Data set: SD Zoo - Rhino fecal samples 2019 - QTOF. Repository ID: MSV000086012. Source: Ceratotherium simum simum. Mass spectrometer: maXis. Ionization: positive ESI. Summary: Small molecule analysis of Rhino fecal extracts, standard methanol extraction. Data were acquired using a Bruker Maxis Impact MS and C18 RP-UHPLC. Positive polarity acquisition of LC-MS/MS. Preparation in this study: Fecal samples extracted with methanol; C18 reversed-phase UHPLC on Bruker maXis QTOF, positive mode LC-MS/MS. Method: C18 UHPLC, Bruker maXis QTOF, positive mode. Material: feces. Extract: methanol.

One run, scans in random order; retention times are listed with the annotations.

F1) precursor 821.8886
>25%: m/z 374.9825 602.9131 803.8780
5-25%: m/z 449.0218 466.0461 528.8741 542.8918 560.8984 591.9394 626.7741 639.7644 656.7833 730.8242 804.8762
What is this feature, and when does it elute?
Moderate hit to Iohexol, CC(=O)N(CC(O)CO)c1c(I)c(C(=O)NCC(O)CO)c(I)c(C(=O)NCC(O)CO)c1I; C19H26I3N3O9 as [M+H]+. The formula is firmer than the structure. Belongs to Benzenoids > Benzene and substituted derivatives. Retention time: 27 s.

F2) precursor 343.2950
>25%: m/z 240.2317 [C15H30NO+]
5-25%: m/z 83.0854 [C6H11+] 93.0701 [C7H9+] 95.0852 [C7H11+] 105.0717 109.1011 [C8H13+] 121.0618 123.0801 [C8H11O+] 133.1033 159.1136 [C7H15N2O2+] 163.0746 [C10H11O2+] 183.1753 241.2355 242.2409
Annotation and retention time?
Ion formula C19H39N2O3+; adduct and structure open. Class: Carboxylic acids and derivatives. Retention time: 311 s.

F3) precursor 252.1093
>25%: m/z 136.0614 [C5H6N5+] 137.0453
5-25%: m/z 106.0639 116.0500 [C8H6N+] 119.0350 [C5H3N4+] 144.0447 150.0574 152.0704 [C8H10NO2+]
<5%: m/z 120.0838 123.0740 149.0698 154.0509 164.0243 190.0844
Identity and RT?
Ion C10H14N5O3+, likely [M+H]+ of C10H13N5O3; structure open. Retention time: 26 s.
Ranked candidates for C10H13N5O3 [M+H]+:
cordycepin, Nc1ncnc2c1ncn2C1OC(CO)CC1O 0.30
5'-deoxyadenosine, CC1OC(n2cnc3c(N)ncnc32)C(O)C1O 0.07
Deoxyadenosine, Nc1ncnc2c1ncn2C1CC(O)C(CO)O1 0.05
none of these 0.58

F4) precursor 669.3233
>25%: m/z 226.1184 [C10H16N3O3+] 292.1288 [C14H18N3O4+] 407.1907 [C19H27N4O6+]
5-25%: m/z 115.0865 [C5H11N2O+] 136.0754 [C8H10NO+] 198.1232 [C9H16N3O2+] 235.1450 [C13H19N2O2+] 244.1274 263.1386 [C14H19N2O3+] 293.1153 [C15H13N6O+] 310.1402 [C14H20N3O5+] 390.1681 408.1955 669.3254 [C33H45N6O9+ precursor]
Which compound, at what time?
Ion C33H45N6O9+, likely [M+H]+ of C33H44N6O9; structure open. Retention time: 195 s.
Ranked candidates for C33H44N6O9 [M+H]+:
CC(C)C(N)C(=O)NC(Cc1ccc(O)cc1)C(=O)N1CCCC1C(=O)NC(CCC(N)=O)C(=O)NC(Cc1ccc(O)cc1)C(=O)O (in silico) 0.05
CC(C)C(NC(=O)C(N)Cc1ccc(O)cc1)C(=O)N1CCCC1C(=O)NC(CCC(N)=O)C(=O)NC(Cc1ccc(O)cc1)C(=O)O (in silico) 0.05
none of these 0.90

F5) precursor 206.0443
>25%: m/z 132.0442 [C8H6NO+ (C2H2O3 lost)] 178.0496 [C9H8NO3+ (CO lost)]
5-25%: m/z 104.0494 [C7H6N+] 133.0483 160.0385 [C9H6NO2+ (CH2O2 lost)] 179.0534
<5%: m/z 109.0673 117.0559 118.0646 161.0415
Identity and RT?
Level 2: xanthurenic acid | C10H7NO4 | [M+H]+ | O=C(O)c1cc(O)c2cccc(O)c2n1. Belongs to Quinolines and derivatives. Retention time: 71 s.

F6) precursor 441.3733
>25%: m/z 95.0872 107.0859 [C8H11+] 121.1013 [C9H13+] 133.1017 [C10H13+] 135.1163 [C10H15+] 147.1165 [C11H15+] 149.1313 159.1167 [C12H15+] 161.1326 [C12H17+] 163.1479 [C12H19+] 175.1477 [C13H19+] 189.1642 [C14H21+] 203.1792 [C15H23+] 229.1940 [C17H25+]
What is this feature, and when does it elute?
[M+H]+ of Soyaspongenol C (C30H48O2); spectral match. CC1(C)C=CC2(C)CCC3(C)C(=CCC4C5(C)CCC(O)C(C)(CO)C5CCC43C)C2C1. (Lipids and lipid-like molecules / Prenol lipids). Retention time: 429 s.
